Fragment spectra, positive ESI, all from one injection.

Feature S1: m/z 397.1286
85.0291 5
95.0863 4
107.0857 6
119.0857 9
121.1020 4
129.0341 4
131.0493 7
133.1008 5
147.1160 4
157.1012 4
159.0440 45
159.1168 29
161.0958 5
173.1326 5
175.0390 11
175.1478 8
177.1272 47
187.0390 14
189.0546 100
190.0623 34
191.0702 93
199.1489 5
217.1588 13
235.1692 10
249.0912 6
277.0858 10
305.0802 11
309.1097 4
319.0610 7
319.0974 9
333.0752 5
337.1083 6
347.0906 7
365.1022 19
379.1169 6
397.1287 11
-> The ion is C22H21O7+. RT 3.6 min.
Annotated peaks: 85.0291 C4H5O2+; 95.0863 C7H11+; 107.0857 C8H11+; 119.0857 C9H11+; 131.0493 C9H7O+; 133.1008 C10H13+; 147.1160 C11H15+; 157.1012 C12H13+; 159.0440 C10H7O2+; 159.1168 C12H15+; 161.0958 C11H13O+; 175.0390 C10H7O3+; 187.0390 C11H7O3+; 189.0546 C11H9O3+; 190.0623 C11H10O3+•; 191.0702 C11H11O3+; 249.0912 C17H13O2+; 277.0858 C18H13O3+; 305.0802 C19H13O4+ (loss of C3H8O3); 319.0610 C19H11O5+ (loss of C3H10O2); 319.0974 C20H15O4+ (loss of C2H6O3); 333.0752 C20H13O5+ (loss of C2H8O2); 337.1083 C20H17O5+ (loss of C2H4O2); 365.1022 C21H17O6+ (loss of CH4O); 379.1169 C22H19O6+ (loss of H2O); 397.1287 precursor
Possible structures for C22H20O7 [M+H]+ (probability): 0.12 Preussomerin YT2, COC1CCC23Oc4cccc5c4C(Oc4ccc(O)c1c42)(O3)C(OC)CC5=O; 0.03 COC(=O)C1=COC2OC3C(=Cc4ccc(C)c(OC)c4)C(=O)OC34C=CC1C24; 0.85 other

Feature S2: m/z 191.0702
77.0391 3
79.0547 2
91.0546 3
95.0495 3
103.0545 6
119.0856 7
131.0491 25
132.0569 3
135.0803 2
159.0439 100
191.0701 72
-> The ion is C11H11O3+. RT 3.6 min.
Annotated peaks: 103.0545 C8H7+ (loss of C3H4O3); 119.0856 C9H11+ (loss of C2O3); 131.0491 C9H7O+ (loss of C2H4O2); 159.0439 C10H7O2+ (loss of CH4O); 191.0701 precursor

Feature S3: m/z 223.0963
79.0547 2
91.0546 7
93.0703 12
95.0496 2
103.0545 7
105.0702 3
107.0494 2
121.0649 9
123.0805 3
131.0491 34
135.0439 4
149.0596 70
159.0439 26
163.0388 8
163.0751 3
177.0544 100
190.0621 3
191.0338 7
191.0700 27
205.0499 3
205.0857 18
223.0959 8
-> The ion is C12H15O4+. RT 3.6 min.
Annotated peaks: 91.0546 C7H7+; 93.0703 C7H9+; 103.0545 C8H7+; 121.0649 C8H9O+; 131.0491 C9H7O+ (loss of C3H8O3); 149.0596 C9H9O2+ (loss of C3H6O2); 159.0439 C10H7O2+ (loss of C2H8O2); 163.0388 C9H7O3+ (loss of C3H8O); 177.0544 C10H9O3+ (loss of C2H6O); 191.0700 C11H11O3+ (loss of CH4O); 205.0857 C12H13O3+ (loss of H2O); 223.0959 precursor

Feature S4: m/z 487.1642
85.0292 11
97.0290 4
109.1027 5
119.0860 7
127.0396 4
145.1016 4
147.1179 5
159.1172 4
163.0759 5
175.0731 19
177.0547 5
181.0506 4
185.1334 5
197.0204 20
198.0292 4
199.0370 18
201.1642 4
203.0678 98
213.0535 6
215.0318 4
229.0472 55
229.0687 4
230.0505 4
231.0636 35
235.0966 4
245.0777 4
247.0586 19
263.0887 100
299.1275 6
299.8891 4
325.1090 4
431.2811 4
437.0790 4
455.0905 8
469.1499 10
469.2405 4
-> C21H21F2N8O4+ fits the precursor and fragments; [M+H]+ of C21H20F2N8O4. Structure not assigned. RT 3.6 min.
Annotated peaks: 85.0292 C4H5O2+; 177.0547 C10H9O3+; 229.0687 C6H9N6O4+

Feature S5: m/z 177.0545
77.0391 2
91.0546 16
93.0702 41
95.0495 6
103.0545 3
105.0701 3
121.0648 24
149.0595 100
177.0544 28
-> The ion is C10H9O3+. RT 3.7 min.
Annotated peaks: 91.0546 C7H7+ (loss of C3H2O3); 93.0702 C7H9+ (loss of C3O3); 95.0495 C6H7O+ (loss of C4H2O2); 121.0648 C8H9O+ (loss of C2O2); 149.0595 C9H9O2+ (loss of CO); 177.0544 precursor

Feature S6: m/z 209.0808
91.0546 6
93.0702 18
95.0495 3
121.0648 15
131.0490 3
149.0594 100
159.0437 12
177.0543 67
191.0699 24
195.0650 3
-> The ion is C11H13O4+. RT 3.7 min.
Annotated peaks: 91.0546 C7H7+; 93.0702 C7H9+; 121.0648 C8H9O+ (loss of C3H4O3); 149.0594 C9H9O2+ (loss of C2H4O2); 159.0437 C10H7O2+ (loss of CH6O2); 177.0543 C10H9O3+ (loss of CH4O); 191.0699 C11H11O3+ (loss of H2O)

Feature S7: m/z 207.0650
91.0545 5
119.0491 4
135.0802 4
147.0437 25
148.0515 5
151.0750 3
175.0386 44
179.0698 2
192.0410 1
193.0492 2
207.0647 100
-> The ion is C11H11O4+. RT 3.7 min.
Annotated peaks: 91.0545 C7H7+; 119.0491 C8H7O+ (loss of C3H4O3); 135.0802 C9H11O+ (loss of C2O3); 147.0437 C9H7O2+ (loss of C2H4O2); 148.0515 C9H8O2+•; 151.0750 C9H11O2+ (loss of C2O2); 175.0386 C10H7O3+ (loss of CH4O); 179.0698 C10H11O3+ (loss of CO); 193.0492 C10H9O4+ (loss of CH2); 207.0647 precursor

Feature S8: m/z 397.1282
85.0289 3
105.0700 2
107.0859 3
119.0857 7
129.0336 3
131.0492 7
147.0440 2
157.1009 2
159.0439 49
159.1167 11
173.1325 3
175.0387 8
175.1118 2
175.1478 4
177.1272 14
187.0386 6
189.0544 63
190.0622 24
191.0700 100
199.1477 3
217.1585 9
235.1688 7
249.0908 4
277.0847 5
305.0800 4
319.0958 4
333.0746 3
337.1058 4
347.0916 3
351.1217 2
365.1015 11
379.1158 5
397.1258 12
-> The ion is C22H21O7+. RT 3.7 min.
Annotated peaks: 119.0857 C9H11+; 131.0492 C9H7O+; 159.0439 C10H7O2+; 159.1167 C12H15+; 175.0387 C10H7O3+; 187.0386 C11H7O3+; 189.0544 C11H9O3+; 190.0622 C11H10O3+•; 191.0700 C11H11O3+; 365.1015 C21H17O6+ (loss of CH4O); 397.1258 precursor
Possible structures for C22H20O7 [M+H]+ (probability): 0.13 Preussomerin YT2, COC1CCC23Oc4cccc5c4C(Oc4ccc(O)c1c42)(O3)C(OC)CC5=O; 0.03 COC(=O)C1=COC2OC3C(=Cc4ccc(C)c(OC)c4)C(=O)OC34C=CC1C24; 0.84 other

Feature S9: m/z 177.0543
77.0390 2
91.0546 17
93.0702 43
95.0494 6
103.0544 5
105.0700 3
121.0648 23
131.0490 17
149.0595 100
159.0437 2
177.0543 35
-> The ion is C10H9O3+. Class: Benzofurans. RT 3.8 min.
Annotated peaks: 91.0546 C7H7+ (loss of C3H2O3); 93.0702 C7H9+ (loss of C3O3); 95.0494 C6H7O+ (loss of C4H2O2); 103.0544 C8H7+ (loss of C2H2O3); 121.0648 C8H9O+ (loss of C2O2); 131.0490 C9H7O+ (loss of CH2O2); 149.0595 C9H9O2+ (loss of CO); 177.0543 precursor

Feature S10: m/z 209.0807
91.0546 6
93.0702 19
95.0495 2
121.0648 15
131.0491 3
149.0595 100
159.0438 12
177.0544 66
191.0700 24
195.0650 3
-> The ion is C11H13O4+. RT 3.8 min.
Annotated peaks: 91.0546 C7H7+; 93.0702 C7H9+; 121.0648 C8H9O+ (loss of C3H4O3); 149.0595 C9H9O2+ (loss of C2H4O2); 159.0438 C10H7O2+ (loss of CH6O2); 177.0544 C10H9O3+ (loss of CH4O); 191.0700 C11H11O3+ (loss of H2O)

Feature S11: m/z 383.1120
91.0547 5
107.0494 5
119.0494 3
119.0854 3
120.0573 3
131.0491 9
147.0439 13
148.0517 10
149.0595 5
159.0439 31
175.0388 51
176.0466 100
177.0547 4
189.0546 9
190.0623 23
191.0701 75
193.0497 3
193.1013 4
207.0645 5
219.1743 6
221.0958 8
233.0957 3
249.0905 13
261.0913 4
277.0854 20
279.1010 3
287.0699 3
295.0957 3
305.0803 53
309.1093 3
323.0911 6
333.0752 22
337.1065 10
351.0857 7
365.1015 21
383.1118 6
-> The ion is C21H19O7+. RT 3.8 min.
Annotated peaks: 91.0547 C7H7+; 107.0494 C7H7O+; 131.0491 C9H7O+; 147.0439 C9H7O2+; 148.0517 C9H8O2+•; 149.0595 C9H9O2+; 159.0439 C10H7O2+; 175.0388 C10H7O3+; 176.0466 C10H8O3+•; 177.0547 C10H9O3+; 189.0546 C11H9O3+; 190.0623 C11H10O3+•; 191.0701 C11H11O3+; 207.0645 C11H11O4+; 221.0958 C16H13O+; 249.0905 C17H13O2+; 277.0854 C18H13O3+; 305.0803 C19H13O4+ (loss of C2H6O3); 323.0911 C19H15O5+ (loss of C2H4O2); 333.0752 C20H13O5+ (loss of CH6O2); 337.1065 C20H17O5+ (loss of CH2O2); 351.0857 C20H15O6+ (loss of CH4O); 365.1015 C21H17O6+ (loss of H2O); 383.1118 precursor

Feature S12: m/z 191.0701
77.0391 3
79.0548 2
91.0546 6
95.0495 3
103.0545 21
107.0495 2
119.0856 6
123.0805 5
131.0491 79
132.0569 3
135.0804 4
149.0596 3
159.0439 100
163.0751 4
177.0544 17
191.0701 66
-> The ion is C11H11O3+. RT 3.8 min.
Annotated peaks: 91.0546 C7H7+; 103.0545 C8H7+ (loss of C3H4O3); 119.0856 C9H11+ (loss of C2O3); 131.0491 C9H7O+ (loss of C2H4O2); 159.0439 C10H7O2+ (loss of CH4O); 177.0544 C10H9O3+ (loss of CH2); 191.0701 precursor

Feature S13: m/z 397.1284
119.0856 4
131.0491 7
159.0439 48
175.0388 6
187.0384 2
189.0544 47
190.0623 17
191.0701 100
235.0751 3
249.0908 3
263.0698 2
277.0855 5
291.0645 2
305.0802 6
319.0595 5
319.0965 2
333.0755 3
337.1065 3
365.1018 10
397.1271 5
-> The ion is C22H21O7+. RT 3.8 min.
Annotated peaks: 119.0856 C9H11+; 131.0491 C9H7O+; 159.0439 C10H7O2+; 175.0388 C10H7O3+; 189.0544 C11H9O3+; 190.0623 C11H10O3+•; 191.0701 C11H11O3+; 277.0855 C18H13O3+; 305.0802 C19H13O4+ (loss of C3H8O3); 319.0595 C19H11O5+ (loss of C3H10O2); 365.1018 C21H17O6+ (loss of CH4O); 397.1271 precursor

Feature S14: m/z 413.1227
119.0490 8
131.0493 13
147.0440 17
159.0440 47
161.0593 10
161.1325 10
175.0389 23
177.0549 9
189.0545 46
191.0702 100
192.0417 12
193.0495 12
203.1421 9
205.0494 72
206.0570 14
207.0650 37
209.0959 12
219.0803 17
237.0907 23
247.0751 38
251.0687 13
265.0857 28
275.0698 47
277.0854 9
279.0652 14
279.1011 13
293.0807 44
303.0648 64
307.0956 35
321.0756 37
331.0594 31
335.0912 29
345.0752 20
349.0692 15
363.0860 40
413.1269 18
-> The ion is C22H21O8+. RT 3.8 min.
Annotated peaks: 119.0490 C8H7O+; 131.0493 C9H7O+; 147.0440 C9H7O2+; 159.0440 C10H7O2+; 161.0593 C10H9O2+; 175.0389 C10H7O3+; 177.0549 C10H9O3+; 189.0545 C11H9O3+; 191.0702 C11H11O3+; 192.0417 C10H8O4+•; 193.0495 C10H9O4+; 205.0494 C11H9O4+; 206.0570 C11H10O4+•; 207.0650 C11H11O4+; 209.0959 C15H13O+; 219.0803 C16H11O+; 237.0907 C16H13O2+; 247.0751 C17H11O2+; 265.0857 C17H13O3+; 275.0698 C18H11O3+; 277.0854 C18H13O3+; 279.0652 C17H11O4+; 279.1011 C18H15O3+; 293.0807 C18H13O4+; 303.0648 C19H11O4+; 321.0756 C19H13O5+ (loss of C3H8O3); 331.0594 C20H11O5+ (loss of C2H10O3); 335.0912 C20H15O5+ (loss of C2H6O3); 345.0752 C21H13O5+ (loss of CH8O3); 363.0860 C21H15O6+ (loss of CH6O2); 413.1269 precursor

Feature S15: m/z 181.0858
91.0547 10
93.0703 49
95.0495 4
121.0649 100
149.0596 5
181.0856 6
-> The ion is C10H13O3+. RT 3.8 min.
Annotated peaks: 91.0547 C7H7+ (loss of C3H6O3); 93.0703 C7H9+ (loss of C3H4O3); 95.0495 C6H7O+ (loss of C4H6O2); 121.0649 C8H9O+ (loss of C2H4O2); 149.0596 C9H9O2+ (loss of CH4O); 181.0856 precursor
Possible structures for C10H14O4 [M+H-H2O]+ (probability): 0.18 1-(4-hydroxy-3,5-dimethoxyphenyl)ethanol, COc1cc(C(C)O)cc(OC)c1O; 0.04 4-(2-hydroxyethyl)-2,6-dimethoxyphenol, COc1cc(CCO)cc(OC)c1O; 0.78 other

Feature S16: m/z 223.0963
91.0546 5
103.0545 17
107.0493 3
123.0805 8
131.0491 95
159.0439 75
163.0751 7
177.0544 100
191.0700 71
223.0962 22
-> C12H15O4+; most likely C12H14O4 as [M+H]+. No structure assigned. RT 3.8 min.
Annotated peaks: 91.0546 C7H7+; 103.0545 C8H7+; 123.0805 C8H11O+; 131.0491 C9H7O+ (loss of C3H8O3); 159.0439 C10H7O2+ (loss of C2H8O2); 163.0751 C10H11O2+ (loss of C2H4O2); 177.0544 C10H9O3+ (loss of C2H6O); 191.0700 C11H11O3+ (loss of CH4O); 223.0962 precursor
Possible structures for C12H14O4 [M+H]+ (probability): 0.06 dimethyl 2-benzylpropanedioate, COC(=O)C(Cc1ccccc1)C(=O)OC; 0.04 dimethyl 3,3a,6,6a-tetrahydropentalene-1,4-dicarboxylate, COC(=O)C1=CCC2C(C(=O)OC)=CCC12; 0.90 other

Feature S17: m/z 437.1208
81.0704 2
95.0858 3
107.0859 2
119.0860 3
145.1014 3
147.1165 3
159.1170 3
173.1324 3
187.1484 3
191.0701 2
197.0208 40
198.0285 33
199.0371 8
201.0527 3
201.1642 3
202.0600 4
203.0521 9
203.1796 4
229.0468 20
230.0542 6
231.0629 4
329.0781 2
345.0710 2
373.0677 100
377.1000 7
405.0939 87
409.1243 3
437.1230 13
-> C22H22NaO8+; most likely C22H22O8 as [M+Na]+. No structure assigned. RT 3.9 min.
Annotated peaks: 197.0208 C10H6NaO3+; 198.0285 C10H7NaO3+•; 199.0371 C10H8NaO3+; 203.0521 C6H12NaO6+; 229.0468 C11H10NaO4+; 231.0629 C11H12NaO4+; 377.1000 C20H18NaO6+ (loss of C2H4O2); 405.0939 C21H18NaO7+ (loss of CH4O); 437.1230 precursor

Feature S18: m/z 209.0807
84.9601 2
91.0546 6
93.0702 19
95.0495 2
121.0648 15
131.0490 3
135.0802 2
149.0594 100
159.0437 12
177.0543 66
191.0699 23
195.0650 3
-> The ion is C11H13O4+. RT 3.9 min.
Annotated peaks: 91.0546 C7H7+; 93.0702 C7H9+; 121.0648 C8H9O+ (loss of C3H4O3); 149.0594 C9H9O2+ (loss of C2H4O2); 159.0437 C10H7O2+ (loss of CH6O2); 177.0543 C10H9O3+ (loss of CH4O); 191.0699 C11H11O3+ (loss of H2O)

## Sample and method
Organism or sample type: Stachytarpheta cayennensis
Instrument: Q Exactive
Extract: methanol-water (4:1)
Method: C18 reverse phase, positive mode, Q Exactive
Latitude and longitude as deposited: 21.59 N, 157.96 W
Material: plant
Project: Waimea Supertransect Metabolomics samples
